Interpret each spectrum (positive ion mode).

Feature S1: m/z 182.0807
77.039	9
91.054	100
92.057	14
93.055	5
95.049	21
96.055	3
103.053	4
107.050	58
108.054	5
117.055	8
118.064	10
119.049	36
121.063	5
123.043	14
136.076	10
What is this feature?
The ion is C9H12NO3+. Class: Carboxylic acids and derivatives. Confidence 1.00. Elutes at 22 s.
Peak assignments: 136.076 C8H10NO+ (loss of CH2O2); 123.043 C7H7O2+ (loss of C2H5NO); 119.049 C8H7O+ (loss of CH5NO2); 118.064 C8H8N+ (loss of CH2O2 + H2O); 117.055 C5H9O3+ (loss of C4H3N); 107.050 C7H7O+ (loss of C2H5NO2); 95.049 C6H7O+ (loss of C3H5NO2); 93.055 C3H9O3+ (loss of C6H3N); 91.054 C7H7+ (loss of C2H5NO3); 77.039 C6H5+

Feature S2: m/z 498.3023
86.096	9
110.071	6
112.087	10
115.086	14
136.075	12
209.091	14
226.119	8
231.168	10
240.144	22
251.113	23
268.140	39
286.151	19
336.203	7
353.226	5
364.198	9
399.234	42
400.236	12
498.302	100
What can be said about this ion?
C22H40N7O6+; most likely C22H39N7O6 as [M+H]+. No structure assigned. Class: Polypeptides. Confidence 0.97. Elutes at 197 s.
Peak assignments: 498.302 C22H40N7O6+ precursor; 399.234 C17H31N6O5+ (loss of C5H9NO); 336.203 C16H26N5O3+; 286.151 C11H20N5O4+; 268.140 C11H18N5O3+; 251.113 C11H15N4O3+; 226.119 C10H16N3O3+; 209.091 C10H13N2O3+; 136.075 C8H10NO+; 115.086 C5H11N2O+; 112.087 C5H10N3+; 110.071 C5H8N3+; 86.096 C5H12N+
Chance of each structure for C22H39N7O6 [M+H]+: CC(C)CC(NC(=O)C(CCCNC(=N)N)NC(=O)C1CCC(=O)N1)C(=O)NC(C(=O)O)C(C)C (in silico) (12%); CCC(C)C(NC(=O)C(CCCNC(=N)N)NC(=O)C1CCC(=O)N1)C(=O)NC(C(=O)O)C(C)C (in silico) (5%); something else (83%)

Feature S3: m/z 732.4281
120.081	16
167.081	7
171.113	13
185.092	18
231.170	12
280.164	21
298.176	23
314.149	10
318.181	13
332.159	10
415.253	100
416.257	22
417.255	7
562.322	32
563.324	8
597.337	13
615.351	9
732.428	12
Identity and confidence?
C36H58N7O9+; most likely C36H57N7O9 as [M+H]+. No structure assigned. Confidence 0.92. Elutes at 255 s.
Peak assignments: 732.428 C36H58N7O9+ precursor; 597.337 C31H45N6O6+; 562.322 C28H44N5O7+; 415.253 C19H35N4O6+; 332.159 C17H22N3O4+; 318.181 C17H24N3O3+; 314.149 C17H20N3O3+; 280.164 C14H22N3O3+; 231.170 C11H23N2O3+; 185.092 C8H13N2O3+; 171.113 C8H15N2O2+; 167.081 C8H11N2O2+; 120.081 C8H10N+

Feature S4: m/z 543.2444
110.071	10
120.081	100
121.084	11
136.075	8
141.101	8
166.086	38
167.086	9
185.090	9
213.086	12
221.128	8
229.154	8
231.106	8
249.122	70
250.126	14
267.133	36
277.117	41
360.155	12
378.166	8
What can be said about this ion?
C27H35N4O8+; most likely C27H34N4O8 as [M+H]+. No structure assigned. Confidence 0.96. Elutes at 222 s.
Peak assignments: 378.166 C18H24N3O6+; 360.155 C18H22N3O5+; 277.117 C14H17N2O4+; 267.133 C13H19N2O4+; 249.122 C13H17N2O3+; 229.154 C11H21N2O3+; 221.128 C12H17N2O2+; 213.086 C9H13N2O4+; 166.086 C9H12NO2+; 141.101 C7H13N2O+; 136.075 C8H10NO+; 120.081 C8H10N+; 110.071 C5H8N3+
Chance of each structure for C27H34N4O8 [M+H]+: CC(O)C(NC(=O)C(CCC(=O)O)NC(=O)C(N)Cc1ccccc1)C(=O)NC(Cc1ccccc1)C(=O)O (in silico) (16%); something else (84%)

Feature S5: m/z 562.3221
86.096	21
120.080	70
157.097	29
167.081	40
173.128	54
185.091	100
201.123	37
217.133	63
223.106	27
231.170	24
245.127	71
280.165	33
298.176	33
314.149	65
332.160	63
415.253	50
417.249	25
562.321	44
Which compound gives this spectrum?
C28H44N5O7+; most likely C28H43N5O7 as [M+H]+. No structure assigned. Class: Polypeptides. Confidence 1.00. Elutes at 242 s.
Peak assignments: 562.321 C28H44N5O7+ precursor; 417.249 C22H33N4O4+; 415.253 C19H35N4O6+; 332.160 C17H22N3O4+; 314.149 C17H20N3O3+; 298.176 C14H24N3O4+; 280.165 C14H22N3O3+; 245.127 C14H17N2O2+; 231.170 C11H23N2O3+; 223.106 C11H15N2O3+; 217.133 C13H17N2O+; 201.123 C9H17N2O3+; 185.091 C8H13N2O3+; 173.128 C8H17N2O2+; 167.081 C8H11N2O2+; 157.097 C7H13N2O2+; 120.080 C8H10N+; 86.096 C5H12N+
Chance of each structure for C28H43N5O7 [M+H]+: CCC(C)C(NC(=O)C(CO)NC(=O)C1CCCN1C(=O)C(N)Cc1ccccc1)C(=O)NC(C(=O)O)C(C)C (in silico) (7%); CC(C)CC(NC(=O)C(CO)NC(=O)C1CCCN1C(=O)C(N)Cc1ccccc1)C(=O)NC(C(=O)O)C(C)C (in silico) (5%); something else (88%)

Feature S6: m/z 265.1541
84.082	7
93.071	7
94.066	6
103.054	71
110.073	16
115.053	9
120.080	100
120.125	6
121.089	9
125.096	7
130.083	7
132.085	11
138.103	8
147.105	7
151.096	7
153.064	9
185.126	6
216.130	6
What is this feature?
C14H21N2O3+; most likely C14H20N2O3 as [M+H]+. No structure assigned. Class: Carboxylic acids and derivatives. Confidence 0.91. Elutes at 177 s.
Peak assignments: 125.096 C8H13O+; 120.080 C8H10N+; 115.053 C9H7+; 103.054 C8H7+; 93.071 C7H9+

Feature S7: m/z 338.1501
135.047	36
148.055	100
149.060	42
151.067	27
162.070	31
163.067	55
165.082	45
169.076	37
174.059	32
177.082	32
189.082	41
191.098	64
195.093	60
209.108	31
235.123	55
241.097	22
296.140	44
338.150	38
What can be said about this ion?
The ion is C16H21FN3O4+. Class: Oxazinanes. Confidence 1.00. Elutes at 233 s.
Peak assignments: 338.150 C16H21FN3O4+ precursor; 296.140 C14H19FN3O3+ (loss of C2H2O); 235.123 C13H16FN2O+; 209.108 C11H14FN2O+; 195.093 C10H12FN2O+; 191.098 C11H12FN2+; 189.082 C11H10FN2+; 177.082 C10H10FN2+; 174.059 C10H7FN2+•; 165.082 C9H10FN2+; 163.067 C9H8FN2+; 162.070 C10H9FN+; 151.067 C8H8FN2+; 148.055 C9H7FN+; 135.047 C8H6FN+•

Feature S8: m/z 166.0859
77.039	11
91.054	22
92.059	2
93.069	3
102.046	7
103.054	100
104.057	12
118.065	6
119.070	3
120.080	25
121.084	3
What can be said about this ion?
Level 3: C9H11NO2 | [M+H]+ | Phenylalanine or isomer | NC(Cc1ccccc1)C(=O)O. Belongs to Organic acids and derivatives / Carboxylic acids and derivatives. Elutes at 26 s.
Peak assignments: 120.080 C8H10N+ (loss of CH2O2); 118.065 C8H8N+ (loss of CH4O2); 103.054 C8H7+ (loss of CH5NO2); 93.069 C7H9+ (loss of C2H3NO2); 91.054 C7H7+ (loss of C2H5NO2); 77.039 C6H5+ (loss of C3H7NO2)

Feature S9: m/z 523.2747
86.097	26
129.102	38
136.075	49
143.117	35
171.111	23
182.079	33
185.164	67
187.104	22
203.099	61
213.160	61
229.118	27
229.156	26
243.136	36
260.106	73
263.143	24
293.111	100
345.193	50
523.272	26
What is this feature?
C25H39N4O8+; most likely C25H38N4O8 as [M+H]+. No structure assigned. Class: Polypeptides. Confidence 0.95. Elutes at 196 s.
Peak assignments: 523.272 C25H39N4O8+ precursor; 345.193 C20H27NO4+•; 263.143 C19H19O+; 260.106 C18H14NO+; 243.136 C14H17N3O+•; 229.118 C10H17N2O4+; 213.160 C11H21N2O2+; 185.164 C10H21N2O+; 182.079 C7H10N4O2+•; 143.117 C7H15N2O+; 136.075 C8H10NO+; 129.102 C6H13N2O+; 86.097 C5H12N+

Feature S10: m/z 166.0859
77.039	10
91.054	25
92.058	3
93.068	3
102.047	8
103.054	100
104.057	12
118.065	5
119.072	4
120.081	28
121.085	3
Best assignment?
[M+H]+ of C9H11NO2. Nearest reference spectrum Phenylalanine, NC(Cc1ccccc1)C(=O)O; the fit is partial, so an isomer is as likely. Belongs to Organic acids and derivatives / Carboxylic acids and derivatives. Elutes at 27 s.
Peak assignments: 120.081 C8H10N+ (loss of CH2O2); 118.065 C8H8N+ (loss of CH4O2); 103.054 C8H7+ (loss of CH5NO2); 91.054 C7H7+ (loss of C2H5NO2); 77.039 C6H5+ (loss of C3H7NO2)

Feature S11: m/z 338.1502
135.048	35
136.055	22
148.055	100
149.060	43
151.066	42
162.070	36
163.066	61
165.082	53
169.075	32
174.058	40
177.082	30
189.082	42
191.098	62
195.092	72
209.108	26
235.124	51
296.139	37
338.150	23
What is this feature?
The ion is C16H21FN3O4+. Class: Oxazinanes. Confidence 1.00. Elutes at 232 s.
Peak assignments: 338.150 C16H21FN3O4+ precursor; 296.139 C14H19FN3O3+ (loss of C2H2O); 235.124 C13H16FN2O+; 209.108 C11H14FN2O+; 191.098 C11H12FN2+; 189.082 C11H10FN2+; 177.082 C10H10FN2+; 174.058 C10H7FN2+•; 169.075 C11H9N2+; 165.082 C9H10FN2+; 163.066 C9H8FN2+; 162.070 C10H9FN+; 151.066 C8H8FN2+; 148.055 C9H7FN+; 136.055 C8H7FN+; 135.048 C8H6FN+•

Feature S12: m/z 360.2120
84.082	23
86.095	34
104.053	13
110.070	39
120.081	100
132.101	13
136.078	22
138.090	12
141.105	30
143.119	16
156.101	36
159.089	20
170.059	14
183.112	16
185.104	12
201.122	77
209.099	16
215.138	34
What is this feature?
C16H30N3O6+; most likely C16H29N3O6 as [M+H]+. No structure assigned. Confidence 0.93. Elutes at 205 s.
Peak assignments: 215.138 C10H19N2O3+; 201.122 C9H17N2O3+; 183.112 C9H15N2O2+; 170.059 C11H8NO+; 156.101 C8H14NO2+; 138.090 C8H12NO+; 132.101 C6H14NO2+; 120.081 C8H10N+

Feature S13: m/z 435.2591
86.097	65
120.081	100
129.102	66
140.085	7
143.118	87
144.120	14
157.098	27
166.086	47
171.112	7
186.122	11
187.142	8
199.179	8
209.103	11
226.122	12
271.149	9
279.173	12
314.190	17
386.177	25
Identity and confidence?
C22H35N4O5+; most likely C22H34N4O5 as [M+H]+. No structure assigned. Class: Polypeptides. Confidence 0.96. Elutes at 242 s.
Peak assignments: 279.173 C20H23O+; 226.122 C15H16NO+; 209.103 C9H13N4O2+; 186.122 C8H16N3O2+; 171.112 C8H15N2O2+; 166.086 C9H12NO2+; 143.118 C7H15N2O+; 129.102 C6H13N2O+; 120.081 C8H10N+; 86.097 C5H12N+

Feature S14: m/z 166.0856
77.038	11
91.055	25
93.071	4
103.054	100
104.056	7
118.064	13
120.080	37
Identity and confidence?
Putatively Phenylalanine (C9H11NO2, [M+H]+): NC(Cc1ccccc1)C(=O)O. Compound class: Organic acids and derivatives / Carboxylic acids and derivatives. Elutes at 20 s.
Peak assignments: 120.080 C8H10N+ phenylalanine immonium; 118.064 C8H8N+ (loss of CH4O2); 103.054 C8H7+ (loss of CH5NO2); 77.038 C6H5+ phenyl

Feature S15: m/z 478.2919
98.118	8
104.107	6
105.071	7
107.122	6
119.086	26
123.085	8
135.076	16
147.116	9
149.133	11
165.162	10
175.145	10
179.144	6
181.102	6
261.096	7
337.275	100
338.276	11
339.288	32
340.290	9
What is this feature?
Level 3: LPE 18:2 | C23H44NO7P | [M+H]+. Elutes at 371 s.
Peak assignments: 339.288 C21H39O3+; 181.102 C14H13+; 165.162 C12H21+; 149.133 C11H17+; 147.116 C11H15+; 119.086 C9H11+

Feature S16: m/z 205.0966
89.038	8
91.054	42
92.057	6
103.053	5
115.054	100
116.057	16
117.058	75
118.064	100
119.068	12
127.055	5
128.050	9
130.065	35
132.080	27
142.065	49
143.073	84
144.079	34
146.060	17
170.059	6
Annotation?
Neutral formula C11H12N2O2 ([M+H]+); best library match Tryptophan, SMILES NC(Cc1c[nH]c2ccccc12)C(=O)O. Compound class: Indoles and derivatives. Elutes at 34 s.
Peak assignments: 170.059 C11H8NO+ (loss of H2O + NH3); 146.060 C9H8NO+ (loss of C2H5NO); 143.073 C10H9N+•; 142.065 C10H8N+ (loss of CH5NO2); 132.080 C9H10N+ (loss of C2H3NO2); 130.065 C9H8N+ indolylmethyl (quinolinium); 118.064 C8H8N+ (loss of C3H5NO2); 117.058 C8H7N+•; 115.054 C9H7+ (loss of C2H6N2O2); 103.053 C8H7+; 91.054 C7H7+; 89.038 C7H5+

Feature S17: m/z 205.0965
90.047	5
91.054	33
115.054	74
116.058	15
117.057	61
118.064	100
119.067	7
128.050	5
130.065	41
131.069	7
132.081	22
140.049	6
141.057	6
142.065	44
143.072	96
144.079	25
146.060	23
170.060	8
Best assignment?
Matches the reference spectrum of Tryptophan. Formula C11H12N2O2, ion [M+H]+, structure NC(Cc1c[nH]c2ccccc12)C(=O)O. Compound class: Organoheterocyclic compounds / Indoles and derivatives. Elutes at 33 s.
Peak assignments: 170.060 C11H8NO+ (loss of H2O + NH3); 146.060 C9H8NO+ (loss of C2H5NO); 143.072 C10H9N+•; 142.065 C10H8N+ (loss of CH5NO2); 140.049 C10H6N+ (loss of CH7NO2); 132.081 C9H10N+ (loss of C2H3NO2); 130.065 C9H8N+ indolylmethyl (quinolinium); 118.064 C8H8N+ (loss of C3H5NO2); 117.057 C8H7N+•; 115.054 C9H7+ (loss of C2H6N2O2); 91.054 C7H7+

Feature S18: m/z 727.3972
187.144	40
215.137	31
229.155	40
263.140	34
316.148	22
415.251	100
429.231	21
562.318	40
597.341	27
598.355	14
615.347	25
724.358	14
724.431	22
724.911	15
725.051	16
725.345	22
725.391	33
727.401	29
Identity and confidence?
Not annotated. Elutes at 255 s.

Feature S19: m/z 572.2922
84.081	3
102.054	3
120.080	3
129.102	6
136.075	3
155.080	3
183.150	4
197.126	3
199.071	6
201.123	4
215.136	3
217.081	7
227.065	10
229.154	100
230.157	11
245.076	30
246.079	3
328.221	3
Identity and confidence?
C25H42N5O10+; most likely C25H41N5O10 as [M+H]+. No structure assigned. Confidence 0.96. Elutes at 198 s.
Peak assignments: 245.076 C9H13N2O6+; 229.154 C11H21N2O3+; 227.065 C9H11N2O5+; 217.081 C8H13N2O5+; 199.071 C8H11N2O4+; 129.102 C6H13N2O+

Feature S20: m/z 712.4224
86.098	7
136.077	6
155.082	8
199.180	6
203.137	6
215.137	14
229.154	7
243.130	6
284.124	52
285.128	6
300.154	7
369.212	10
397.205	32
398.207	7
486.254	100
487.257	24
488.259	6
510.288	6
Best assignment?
C33H58N7O10+; most likely C33H57N7O10 as [M+H]+. No structure assigned. Class: Carboxylic acids and derivatives. Confidence 0.91. Elutes at 221 s.
Peak assignments: 510.288 C19H40N7O9+; 486.254 C21H36N5O8+; 300.154 C13H22N3O5+; 243.130 C6H19N4O6+; 229.154 C11H21N2O3+; 199.180 C11H23N2O+; 155.082 C7H11N2O2+

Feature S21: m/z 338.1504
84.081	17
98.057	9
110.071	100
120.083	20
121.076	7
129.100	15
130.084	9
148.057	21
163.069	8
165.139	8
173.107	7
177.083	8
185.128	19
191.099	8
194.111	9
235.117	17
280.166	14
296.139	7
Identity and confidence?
C16H21FN3O4+; most likely C16H20FN3O4 as [M+H]+. No structure assigned. Class: Oxazinanes. Confidence 0.91. Elutes at 168 s.
Peak assignments: 296.139 C14H19FN3O3+ (loss of C2H2O); 185.128 C9H17N2O2+; 177.083 C10H10FN2+; 121.076 C7H9N2+; 110.071 C5H8N3+; 84.081 C5H10N+

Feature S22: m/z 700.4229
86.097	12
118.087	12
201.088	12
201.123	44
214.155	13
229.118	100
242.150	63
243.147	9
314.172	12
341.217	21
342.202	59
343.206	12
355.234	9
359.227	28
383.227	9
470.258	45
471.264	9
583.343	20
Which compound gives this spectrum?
The ion is C32H58N7O10+. Class: Carboxylic acids and derivatives. Confidence 0.91. Elutes at 270 s.
Peak assignments: 583.343 C27H47N6O8+; 359.227 C16H31N4O5+; 355.234 C17H31N4O4+; 314.172 C15H20N7O+; 242.150 C11H20N3O3+; 229.118 C10H17N2O4+; 214.155 C10H20N3O2+; 201.123 C9H17N2O3+; 201.088 C9H9N6+; 86.097 C5H12N+

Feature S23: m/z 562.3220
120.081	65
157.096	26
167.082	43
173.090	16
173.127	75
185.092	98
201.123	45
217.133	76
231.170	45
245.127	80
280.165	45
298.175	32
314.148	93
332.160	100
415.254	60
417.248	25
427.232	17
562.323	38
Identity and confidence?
C28H44N5O7+; most likely C28H43N5O7 as [M+H]+. No structure assigned. Class: Polypeptides. Confidence 1.00. Elutes at 240 s.
Peak assignments: 562.323 C28H44N5O7+ precursor; 427.232 C23H31N4O4+; 417.248 C22H33N4O4+; 415.254 C19H35N4O6+; 332.160 C17H22N3O4+; 314.148 C17H20N3O3+; 298.175 C14H24N3O4+; 280.165 C14H22N3O3+; 245.127 C14H17N2O2+; 231.170 C11H23N2O3+; 217.133 C13H17N2O+; 201.123 C9H17N2O3+; 185.092 C8H13N2O3+; 173.127 C8H17N2O2+; 167.082 C8H11N2O2+; 157.096 C7H13N2O2+; 120.081 C8H10N+
Chance of each structure for C28H43N5O7 [M+H]+: CCC(C)C(NC(=O)C(CO)NC(=O)C1CCCN1C(=O)C(N)Cc1ccccc1)C(=O)NC(C(=O)O)C(C)C (in silico) (7%); CC(C)CC(NC(=O)C(CO)NC(=O)C1CCCN1C(=O)C(N)Cc1ccccc1)C(=O)NC(C(=O)O)C(C)C (in silico) (5%); something else (88%)

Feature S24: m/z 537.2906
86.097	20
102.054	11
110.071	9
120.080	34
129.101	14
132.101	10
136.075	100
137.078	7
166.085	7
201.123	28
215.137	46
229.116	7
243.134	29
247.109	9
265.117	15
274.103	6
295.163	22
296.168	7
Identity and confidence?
C26H41N4O8+; most likely C26H40N4O8 as [M+H]+. No structure assigned. Confidence 0.92. Elutes at 228 s.
Peak assignments: 274.103 C10H16N3O6+; 265.117 C13H17N2O4+; 243.134 C11H19N2O4+; 201.123 C9H17N2O3+; 136.075 C8H10NO+; 132.101 C6H14NO2+; 129.101 C6H13N2O+; 120.080 C8H10N+; 110.071 C5H8N3+; 102.054 C4H8NO2+; 86.097 C5H12N+

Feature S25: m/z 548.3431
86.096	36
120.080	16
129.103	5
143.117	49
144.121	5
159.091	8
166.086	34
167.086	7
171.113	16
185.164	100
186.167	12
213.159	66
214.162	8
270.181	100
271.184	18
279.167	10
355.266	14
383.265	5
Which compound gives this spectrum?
C28H46N5O6+; most likely C28H45N5O6 as [M+H]+. No structure assigned. Class: Polypeptides. Confidence 0.99. Elutes at 262 s.
Peak assignments: 383.265 C19H35N4O4+; 270.181 C13H24N3O3+; 213.159 C11H21N2O2+; 185.164 C10H21N2O+; 171.113 C8H15N2O2+; 167.086 C13H11+; 166.086 C9H12NO2+; 159.091 C10H11N2+; 143.117 C7H15N2O+; 129.103 C6H13N2O+; 120.080 C8H10N+; 86.096 C5H12N+

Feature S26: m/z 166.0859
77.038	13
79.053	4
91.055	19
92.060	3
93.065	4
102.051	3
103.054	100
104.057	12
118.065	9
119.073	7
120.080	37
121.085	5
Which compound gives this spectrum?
Formula C9H11NO2, ion [M+H]+. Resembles Phenylalanine (NC(Cc1ccccc1)C(=O)O) but not peak for peak; possibly an isomer. Class: Organic acids and derivatives / Carboxylic acids and derivatives. Elutes at 20 s.
Peak assignments: 120.080 C8H10N+ (loss of CH2O2); 118.065 C8H8N+ (loss of CH4O2); 103.054 C8H7+ (loss of CH5NO2); 91.055 C7H7+ (loss of C2H5NO2); 77.038 C6H5+ (loss of C3H7NO2)

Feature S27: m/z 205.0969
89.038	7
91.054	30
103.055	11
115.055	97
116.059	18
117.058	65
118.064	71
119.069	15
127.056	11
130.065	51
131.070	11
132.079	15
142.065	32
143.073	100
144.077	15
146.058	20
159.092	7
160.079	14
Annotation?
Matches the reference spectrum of Tryptophan. Formula C11H12N2O2, ion [M+H]+, structure NC(Cc1c[nH]c2ccccc12)C(=O)O. Belongs to Organoheterocyclic compounds > Indoles and derivatives. Elutes at 155 s.
Peak assignments: 143.073 C10H9N+•; 142.065 C10H8N+ (loss of CH5NO2); 130.065 C9H8N+ indolylmethyl (quinolinium); 118.064 C8H8N+ (loss of C3H5NO2); 117.058 C8H7N+•; 115.055 C9H7+ (loss of C2H6N2O2); 91.054 C7H7+; 89.038 C7H5+

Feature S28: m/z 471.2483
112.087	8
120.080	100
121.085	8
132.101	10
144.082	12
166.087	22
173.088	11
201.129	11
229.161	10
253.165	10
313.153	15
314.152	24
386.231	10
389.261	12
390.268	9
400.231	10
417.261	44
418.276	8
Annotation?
Unassigned. Elutes at 281 s.

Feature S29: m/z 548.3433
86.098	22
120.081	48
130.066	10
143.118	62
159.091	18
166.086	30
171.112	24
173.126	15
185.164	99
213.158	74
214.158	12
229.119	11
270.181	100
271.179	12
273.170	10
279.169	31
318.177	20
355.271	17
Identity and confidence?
C28H46N5O6+; most likely C28H45N5O6 as [M+H]+. No structure assigned. Class: Polypeptides. Confidence 0.96. Elutes at 259 s.
Peak assignments: 318.177 C12H24N5O5+; 279.169 C15H23N2O3+; 273.170 C15H21N4O+; 271.179 C17H23N2O+; 270.181 C13H24N3O3+; 229.119 C10H17N2O4+; 214.158 C15H20N+; 213.158 C11H21N2O2+; 185.164 C10H21N2O+; 171.112 C8H15N2O2+; 166.086 C9H12NO2+; 159.091 C10H11N2+; 143.118 C7H15N2O+; 120.081 C8H10N+

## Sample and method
Organism: Homo sapiens
Instrument: maXis
Method: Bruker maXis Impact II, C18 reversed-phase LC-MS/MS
Extract: ethyl acetate and methanol
Material: sputum
Clinical group: cystic fibrosis
Title: Longitudinal CF Sputum Samples
